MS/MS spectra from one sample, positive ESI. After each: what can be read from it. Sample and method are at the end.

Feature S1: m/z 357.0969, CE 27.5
# Dominant (> 50 %)
173.0234	180.0417 [C9H8O4+•]	165.0183 [C8H5O4+ loss of C11H12O3]	153.0546 [C8H9O3+]
# Major (15–50 %)
325.0706 [C18H13O6+ loss of CH4O]	163.0390 [C9H7O3+ loss of C10H10O4]	196.0728 [C10H12O4+•]	195.0652 [C10H11O4+ loss of C9H6O3]	123.0443 [C7H7O2+]
# Minor (4–15 %)
135.0439 [C8H7O2+]	152.0470 [C8H8O3+•]	181.0486	167.0705 [C9H11O3+ loss of C10H6O4]	151.0390 [C8H7O3+]	89.0390 [C7H5+]	107.0493 [C7H7O+]	139.0390 [C7H7O3+]	145.0284 [C9H5O2+]	174.0271
# Trace (≤ 4 %)
147.0441	326.0739	137.0231	95.0496
Annotation: Likely formula C19H16O7 ([M+H]+, ion C19H17O7+).

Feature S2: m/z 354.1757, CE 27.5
# Dominant (> 50 %)
85.0290 [C4H5O2+]	127.0391 [C6H7O3+]	105.0186 [C3H5O4+]
# Major (15–50 %)
87.0082 [C3H3O3+]	69.0343 [C4H5O+]	145.0496 [C6H9O4+]	97.0290 [C5H5O2+]	109.0287 [C6H5O2+]	81.0342 [C5H5O+]	231.0498
# Minor (4–15 %)
99.0445 [C5H7O2+]	159.0286 [C6H7O5+ loss of C8H21NO4]	55.0187 [C3H3O+]	61.0292 [C2H5O2+]	57.0343 [C3H5O+]	73.0292 [C3H5O2+]	53.0395 [C4H5+]	71.0499 [C4H7O+]
# Trace (≤ 4 %)
249.0601
Annotation: Likely formula C14H24O9 ([M+NH4]+, ion C14H28NO9+). Class: Fatty Acyls.
Possible structures for C14H24O9 [M+NH4]+ (probability): CC(C)CCOC1OC(COC(=O)CC(=O)O)C(O)C(O)C1O (in silico) (0.07); CCCCCOC1OC(COC(=O)CC(=O)O)C(O)C(O)C1O (in silico) (0.05); something else (0.88)

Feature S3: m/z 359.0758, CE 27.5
# Dominant (> 50 %)
163.0389 [C9H7O3+ loss of C9H8O5]
# Major (15–50 %)
135.0441 [C8H7O2+]
# Minor (4–15 %)
145.0284 [C9H5O2+]	117.0337 [C8H5O+]	89.0391 [C7H5+]	295.0594
# Trace (≤ 4 %)
249.0547
Annotation: Best ion formula, uncertain: C18H15O8+.

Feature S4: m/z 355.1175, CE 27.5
# Dominant (> 50 %)
355.1172 [C20H19O6+ (precursor)]
# Major (15–50 %)
249.0909 [C17H13O2+ loss of C3H6O4]	267.1014 [C17H15O3+ loss of C3H4O3]	221.0959 [C16H13O+ loss of C4H6O5]	185.0597 [C12H9O2+ loss of C8H10O4]
# Minor (4–15 %)
193.1011 [C15H13+ loss of C5H6O6]	295.0962 [C18H15O4+ loss of C2H4O2]	327.1221 [C19H19O5+ loss of CO]	309.1119 [C19H17O4+ loss of CH2O2]	178.0775 [C14H10+•]	250.0978	157.0647 [C11H9O+ loss of C9H10O5]	206.0725 [C15H10O+•]	277.0855 [C18H13O3+ loss of C2H6O3]	239.0701 [C15H11O3+ loss of C5H8O3]	235.0751 [C16H11O2+ loss of C4H8O4]
# Trace (≤ 4 %)
179.0853 [C14H11+ loss of C6H8O6]	225.0903	207.0799 [C15H11O+ loss of C5H8O5]	281.1171 [C18H17O3+ loss of C2H2O3]	239.1060 [C16H15O2+ loss of C4H4O4]	129.0697 [C10H9+]	203.0858 [C16H11+ loss of C4H8O6]	197.0962 [C14H13O+ loss of C6H6O5]	222.1015	296.1017	337.1064 [C20H17O5+ loss of H2O]	241.0494 [C14H9O4+ loss of C6H10O2]
Annotation: Likely formula C20H18O6 ([M+H]+, ion C20H19O6+).
Possible structures for C20H18O6 [M+H]+ (probability): COC(=O)C1(C=O)CCCc2c1ccc1c2C(=O)C(=O)C2=C1OCC2C (in silico) (0.11); something else (0.89)

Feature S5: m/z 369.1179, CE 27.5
# Dominant (> 50 %)
207.0650 [C11H11O4+ loss of C6H10O5]	175.0388 [C10H7O3+ loss of C7H14O6]
# Major (15–50 %)
119.0493 [C8H7O+]	147.0439 [C9H7O2+]	91.0547 [C7H7+]
# Minor (4–15 %)
351.1071 [C17H19O8+ loss of H2O]	81.0341 [C5H5O+]	69.0342 [C4H5O+]	85.0289 [C4H5O2+]	120.0810	157.0395	369.1181 [C17H21O9+ (precursor)]	109.0286 [C6H5O2+]
# Trace (≤ 4 %)
208.0685	127.0392
Annotation: The ion is C17H21O9+.
Possible structures for C17H22O10 [M+H-H2O]+ (probability): COc1cc(C=CC(=O)OC2C(O)C(O)OC(CO)C2O)cc(OC)c1O (0.06); Sinapoylhexoside, COc1cc(C=CC(=O)OC2OC(CO)C(O)C(O)C2O)cc(OC)c1O (0.05); COc1cc(C=CC(=O)OCC2OC(O)C(O)C(O)C2O)cc(OC)c1O (0.04); something else (0.85)

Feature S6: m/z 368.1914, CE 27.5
# Dominant (> 50 %)
85.0290 [C4H5O2+]	105.0186 [C3H5O4+]	127.0390 [C6H7O3+]	87.0082 [C3H3O3+]
# Major (15–50 %)
69.0343 [C4H5O+]	145.0494 [C6H9O4+]	109.0287 [C6H5O2+]	97.0288 [C5H5O2+]	81.0341 [C5H5O+]	231.0496
# Minor (4–15 %)
207.0655	99.0446 [C5H7O2+]	159.0289 [C6H7O5+]	55.0187 [C3H3O+]	249.0600	57.0344 [C3H5O+]	175.0389 [C10H7O3+ loss of C5H23NO6]	119.0493 [C8H7O+]	53.0394 [C4H5+]	61.0292 [C2H5O2+]	147.0441 [C9H7O2+]	73.0291 [C3H5O2+]	91.0550 [C7H7+]
# Trace (≤ 4 %)
71.0498	129.0184	189.0394
Annotation: Likely formula C15H26O9 ([M+NH4]+, ion C15H30NO9+). Class: Fatty Acyls.
Possible structures for C15H26O9 [M+NH4]+ (probability): CCCCCCOC1OC(COC(=O)CC(=O)O)C(O)C(O)C1O (in silico) (0.18); something else (0.82)

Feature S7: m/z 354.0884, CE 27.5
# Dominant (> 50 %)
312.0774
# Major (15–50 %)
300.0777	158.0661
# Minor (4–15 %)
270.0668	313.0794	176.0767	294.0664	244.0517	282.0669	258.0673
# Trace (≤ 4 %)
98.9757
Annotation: No confident match or formula.

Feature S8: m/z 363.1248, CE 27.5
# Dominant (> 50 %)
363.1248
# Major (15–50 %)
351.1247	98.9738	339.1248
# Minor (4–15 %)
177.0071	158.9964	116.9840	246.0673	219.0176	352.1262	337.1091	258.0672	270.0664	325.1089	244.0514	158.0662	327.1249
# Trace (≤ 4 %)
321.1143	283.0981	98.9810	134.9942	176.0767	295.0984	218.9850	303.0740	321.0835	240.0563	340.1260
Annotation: Not annotated.

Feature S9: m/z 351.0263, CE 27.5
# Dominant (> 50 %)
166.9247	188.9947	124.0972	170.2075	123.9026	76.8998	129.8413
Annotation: No confident match or formula.

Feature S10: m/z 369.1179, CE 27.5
# Dominant (> 50 %)
207.0650 [C11H11O4+ loss of C6H10O5]	175.0389 [C10H7O3+ loss of C7H14O6]
# Major (15–50 %)
119.0493 [C8H7O+]	147.0439 [C9H7O2+]	91.0547 [C7H7+]	81.0341 [C5H5O+]	351.1071 [C17H19O8+ loss of H2O]
# Minor (4–15 %)
109.0287 [C6H5O2+]	69.0342 [C4H5O+]	85.0290 [C4H5O2+]	121.0286 [C7H5O2+]	189.1270 [C13H17O+ loss of C4H4O8]	157.0397
# Trace (≤ 4 %)
99.0445	177.0548	163.0385	192.0415	145.0287	53.0395	127.0391
Annotation: The ion is C17H21O9+. Class: Cinnamic acids and derivatives.

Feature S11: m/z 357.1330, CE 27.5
# Dominant (> 50 %)
137.0596 [C8H9O2+]
# Major (15–50 %)
357.1330 [C20H21O6+ (precursor)]
# Minor (4–15 %)
151.0390 [C8H7O3+]	327.1223 [C19H19O5+ loss of CH2O]	122.0363	143.0492 [C10H7O+]
Annotation: The ion is C20H21O6+.
Possible structures (probability): Pluviatilol, COc1cc(C2OCC3C(c4ccc5c(c4)OCO5)OCC23)ccc1O as [M+H]+ (0.30); 6-hydroxypinoresinol, COc1cc(C2OCC3C2COC3(O)c2ccc(O)c(OC)c2)ccc1O as [M+H-H2O]+ (0.22); 4alpha-hydroxypinoresinol, COc1cc(C2OC(O)C3C(c4ccc(O)c(OC)c4)OCC23)ccc1O as [M+H-H2O]+ (0.08); COc1cc(C2OCC3(OC3c3ccc(O)c(OC)c3)C2CO)ccc1O as [M+H-H2O]+ (0.05); something else (0.35)

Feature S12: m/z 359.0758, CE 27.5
# Dominant (> 50 %)
163.0389 [C9H7O3+ loss of C9H8O5]
# Major (15–50 %)
135.0441 [C8H7O2+]
# Minor (4–15 %)
145.0284 [C9H5O2+]	117.0338 [C8H5O+]	89.0391 [C7H5+]	295.0600 [C17H11O5+ loss of CH2O2 + H2O]	181.0493 [C9H9O4+ loss of C9H6O4]	249.0545 [C16H9O3+ loss of C2H6O5]	221.0594 [C15H9O2+ loss of C3H6O6]
# Trace (≤ 4 %)
277.0500	131.0493	267.0667
Annotation: Best ion formula, uncertain: C18H15O8+.

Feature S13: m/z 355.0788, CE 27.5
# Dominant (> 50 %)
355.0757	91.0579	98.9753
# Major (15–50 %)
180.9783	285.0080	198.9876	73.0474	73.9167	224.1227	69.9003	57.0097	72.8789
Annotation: Unknown.

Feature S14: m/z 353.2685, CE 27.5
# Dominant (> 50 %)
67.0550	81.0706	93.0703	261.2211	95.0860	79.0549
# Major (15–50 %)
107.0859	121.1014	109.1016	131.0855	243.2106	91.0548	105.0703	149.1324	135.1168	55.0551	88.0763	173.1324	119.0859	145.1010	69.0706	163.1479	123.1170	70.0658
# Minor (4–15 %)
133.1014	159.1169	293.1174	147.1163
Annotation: Unknown.

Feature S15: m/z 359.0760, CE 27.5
# Dominant (> 50 %)
295.0599 [C17H11O5+ loss of CH2O2 + H2O]	221.0596 [C15H9O2+ loss of C3H6O6]
# Major (15–50 %)
249.0547 [C16H9O3+ loss of C2H6O5]	267.0651 [C16H11O4+ loss of C2H4O4]	223.0753 [C15H11O2+ loss of C3H4O6]	277.0493 [C17H9O4+ loss of CH6O4]	251.0702 [C16H11O3+ loss of C2H4O5]	161.0597 [C10H9O2+ loss of C8H6O6]	205.0652 [C15H9O+ loss of C3H6O7]
# Minor (4–15 %)
147.0439 [C9H7O2+]	115.0544 [C9H7+]	313.0709 [C17H13O6+ loss of CH2O2]	175.0390 [C10H7O3+ loss of C8H8O5]	123.0442 [C7H7O2+]	279.0656 [C17H11O4+ loss of CH4O4]	239.0703 [C15H11O3+ loss of C3H4O5]	233.0595 [C16H9O2+ loss of C2H6O6]	163.0391 [C9H7O3+ loss of C9H8O5]	177.0697 [C14H9+ loss of C4H6O8]	269.0806 [C16H13O4+ loss of C2H2O4]	285.0753 [C16H13O5+ loss of C2H2O3]	296.0630	297.0750	341.0650 [C18H13O7+ loss of H2O]	203.0328	137.0233 [C7H5O3+]	187.0375	165.0699 [C13H9+ loss of C5H6O8]
Annotation: The ion is C18H15O8+.

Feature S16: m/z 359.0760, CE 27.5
# Dominant (> 50 %)
295.0598 [C17H11O5+ loss of CH2O2 + H2O]	221.0595 [C15H9O2+ loss of C3H6O6]
# Major (15–50 %)
249.0546 [C16H9O3+ loss of C2H6O5]	267.0651 [C16H11O4+ loss of C2H4O4]	223.0753 [C15H11O2+ loss of C3H4O6]	277.0497 [C17H9O4+ loss of CH6O4]	251.0703 [C16H11O3+ loss of C2H4O5]	161.0596 [C10H9O2+ loss of C8H6O6]	163.0389 [C9H7O3+ loss of C9H8O5]
# Minor (4–15 %)
205.0652 [C15H9O+ loss of C3H6O7]	115.0545 [C9H7+]	147.0442 [C9H7O2+]	313.0700 [C17H13O6+ loss of CH2O2]	123.0441 [C7H7O2+]	279.0648 [C17H11O4+ loss of CH4O4]	175.0389 [C10H7O3+ loss of C8H8O5]	239.0700 [C15H11O3+ loss of C3H4O5]	285.0753 [C16H13O5+ loss of C2H2O3]	296.0631	269.0802 [C16H13O4+ loss of C2H2O4]	341.0656 [C18H13O7+ loss of H2O]	233.0602 [C16H9O2+ loss of C2H6O6]	177.0697 [C14H9+ loss of C4H6O8]	297.0754 [C17H13O5+ loss of CH2O3]	137.0240 [C7H5O3+]	159.0443 [C10H7O2+]	179.0337 [C9H7O4+ loss of C9H8O4]	165.0697 [C13H9+ loss of C5H6O8]
Annotation: The ion is C18H15O8+.

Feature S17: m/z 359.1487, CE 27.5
# Dominant (> 50 %)
327.1221 [C19H19O5+ loss of CH4O]	299.1273 [C18H19O4+ loss of C2H4O2]
# Major (15–50 %)
229.0495 [C13H9O4+ loss of C7H14O2]	283.1325 [C18H19O3+ loss of C2H4O3]	313.1434 [C19H21O4+ loss of CH2O2]	271.1322	281.1173 [C18H17O3+ loss of C2H6O3]	227.1062 [C15H15O2+ loss of C5H8O4]	243.0649 [C14H11O4+ loss of C6H12O2]	253.1216	318.0801	225.1272 [C16H17O+ loss of C4H6O5]
# Minor (4–15 %)
243.1376 [C16H19O2+ loss of C4H4O4]	55.0187 [C3H3O+]	225.0913 [C15H13O2+ loss of C5H10O4]	253.0859 [C16H13O3+ loss of C4H10O3]	169.1018 [C13H13+ loss of C7H10O6]	197.0602 [C13H9O2+ loss of C7H14O4]	201.0547 [C12H9O3+ loss of C8H14O3]	255.1379 [C17H19O2+ loss of C3H4O4]	257.0807 [C15H13O4+ loss of C5H10O2]	227.0707 [C14H11O3+ loss of C6H12O3]	341.1385 [C20H21O5+ loss of H2O]	327.0260	328.1268	300.1324	129.0705 [C10H9+]	211.0755 [C14H11O2+ loss of C6H12O4]
Annotation: Likely formula C20H22O6 ([M+H]+, ion C20H23O6+).

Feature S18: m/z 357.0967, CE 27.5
# Dominant (> 50 %)
196.0729 [C10H12O4+•]	180.0416 [C9H8O4+•]	153.0546 [C8H9O3+]	165.0183 [C8H5O4+ loss of C11H12O3]
# Major (15–50 %)
173.0233	163.0390 [C9H7O3+ loss of C10H10O4]	195.0651 [C10H11O4+ loss of C9H6O3]	325.0705 [C18H13O6+ loss of CH4O]	181.0493 [C9H9O4+ loss of C10H8O3]	339.1227
# Minor (4–15 %)
123.0442 [C7H7O2+]	167.0704 [C9H11O3+ loss of C10H6O4]	152.0467 [C8H8O3+•]	135.0441 [C8H7O2+]	233.0960 [C17H13O+ loss of C2H4O6]	261.0912 [C18H13O2+ loss of CH4O5]	147.0439 [C9H7O2+]	279.1007	91.0544 [C7H7+]	151.0390 [C8H7O3+]	150.0311	82.0419	205.1017 [C16H13+ loss of C3H4O7]
# Trace (≤ 4 %)
137.0599	119.0490	107.0495	197.0771	95.0496
Annotation: Likely formula C19H16O7 ([M+H]+, ion C19H17O7+).

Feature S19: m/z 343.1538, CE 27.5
# Dominant (> 50 %)
161.0596 [C10H9O2+ loss of C10H14O3]	311.1273 [C19H19O4+ loss of CH4O]
# Major (15–50 %)
343.1536 [C20H23O5+ (precursor)]	175.0753 [C11H11O2+ loss of C9H12O3]	265.0858 [C17H13O3+ loss of C3H10O2]	293.1168 [C19H17O3+ loss of CH6O2]	137.0596 [C8H9O2+]
# Minor (4–15 %)
297.1119 [C18H17O4+ loss of C2H6O]	105.0701 [C8H9+]	163.0753 [C10H11O2+ loss of C10H12O3]	233.0956 [C17H13O+ loss of C3H10O4]	261.0911 [C18H13O2+ loss of C2H10O3]	133.0648 [C9H9O+]	237.0907 [C16H13O2+ loss of C4H10O3]	235.0750	278.0935	250.0625	222.0674	146.0361	267.1014 [C17H15O3+ loss of C3H8O2]	103.0545 [C8H7+]	131.0491 [C9H7O+]	207.0799 [C15H11O+ loss of C5H12O4]	325.1430 [C20H21O4+ loss of H2O]	163.0391 [C9H7O3+ loss of C11H16O2]	299.1266	205.1006 [C16H13+ loss of C4H10O5]	221.0594
Annotation: The ion is C20H23O5+.

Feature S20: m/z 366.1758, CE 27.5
# Dominant (> 50 %)
85.0289 [C4H5O2+]	105.0185 [C3H5O4+]	127.0391 [C6H7O3+]	87.0082 [C3H3O3+]
# Major (15–50 %)
69.0342 [C4H5O+]	97.0288 [C5H5O2+]	145.0494 [C6H9O4+]	109.0287 [C6H5O2+]	69.0965	81.0341 [C5H5O+]	231.0499
# Minor (4–15 %)
159.0292 [C6H7O5+]	99.0446 [C5H7O2+]	249.0602 [C9H13O8+ loss of C6H15NO]	69.1005	55.0187 [C3H3O+]	61.0293 [C2H5O2+]	57.0343 [C3H5O+]	71.0499 [C4H7O+]	73.0292 [C3H5O2+]	129.0176 [C5H5O4+]	189.0386
# Trace (≤ 4 %)
108.0446	53.0393	68.9978	213.0408	325.0298
Annotation: Likely formula C15H24O9 ([M+NH4]+, ion C15H28NO9+).
Possible structures for C15H24O9 [M+NH4]+ (probability): CCC=CCCOC1OC(COC(=O)CC(=O)O)C(O)C(O)C1O (0.43); something else (0.57)

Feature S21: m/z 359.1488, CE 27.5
# Dominant (> 50 %)
327.1225 [C19H19O5+ loss of CH4O]	359.1483 [C20H23O6+ (precursor)]	253.0856 [C16H13O3+ loss of C4H10O3]	313.1064
# Major (15–50 %)
240.0779 [C15H12O3+•]	313.1432 [C19H21O4+ loss of CH2O2]	341.1380 [C20H21O5+ loss of H2O]	299.1280 [C18H19O4+ loss of C2H4O2]	121.0286 [C7H5O2+]	283.0961 [C17H15O4+ loss of C3H8O2]	281.1167 [C18H17O3+ loss of C2H6O3]	223.0753 [C15H11O2+ loss of C5H12O4]	253.1226 [C17H17O2+ loss of C3H6O4]	331.1542 [C19H23O5+ loss of CO]
# Minor (4–15 %)
195.0803 [C14H11O+ loss of C6H12O5]	281.0804 [C17H13O4+ loss of C3H10O2]	210.0673 [C14H10O2+•]	237.0903 [C16H13O2+ loss of C4H10O4]	181.0494 [C9H9O4+ loss of C11H14O2]	309.1122 [C19H17O4+ loss of CH6O2]	269.0814 [C16H13O4+ loss of C4H10O2]	238.0620 [C15H10O3+•]	255.1009	65.0393 [C5H5+]	153.0543 [C8H9O3+]	211.0746 [C14H11O2+ loss of C6H12O4]	239.0697 [C15H11O3+ loss of C5H12O3]	328.1264
Annotation: Likely formula C20H22O6 ([M+H]+, ion C20H23O6+). Class: 2-arylbenzofuran flavonoids.
Possible structures for C20H22O6 [M+H]+ (probability): COc1cc(-c2cc3cc(CCCO)cc(OC)c3o2)cc(OC)c1O (0.44); something else (0.56)

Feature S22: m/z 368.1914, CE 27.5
# Dominant (> 50 %)
85.0290 [C4H5O2+]	127.0391 [C6H7O3+]	105.0186 [C3H5O4+]
# Major (15–50 %)
229.1223	87.0083 [C3H3O3+]	69.0343 [C4H5O+]	97.0289 [C5H5O2+]	145.0495 [C6H9O4+]	81.0341 [C5H5O+]	109.0286 [C6H5O2+]	99.0446 [C5H7O2+]	231.0495
# Minor (4–15 %)
207.0647	159.0289 [C6H7O5+]	175.0386 [C10H7O3+ loss of C5H23NO6]	55.0187 [C3H3O+]	57.0343 [C3H5O+]	61.0292 [C2H5O2+]	119.0492 [C8H7O+]	351.1068	91.0547 [C7H7+]	73.0290 [C3H5O2+]	53.0394 [C4H5+]	191.0704 [C11H11O3+ loss of C4H19NO6]	350.1422	249.0614	214.0991	158.0265
Annotation: Likely formula C15H26O9 ([M+NH4]+, ion C15H30NO9+). Class: Fatty Acyls.
Possible structures for C15H26O9 [M+NH4]+ (probability): CCCCCCOC1OC(COC(=O)CC(=O)O)C(O)C(O)C1O (in silico) (0.18); something else (0.82)
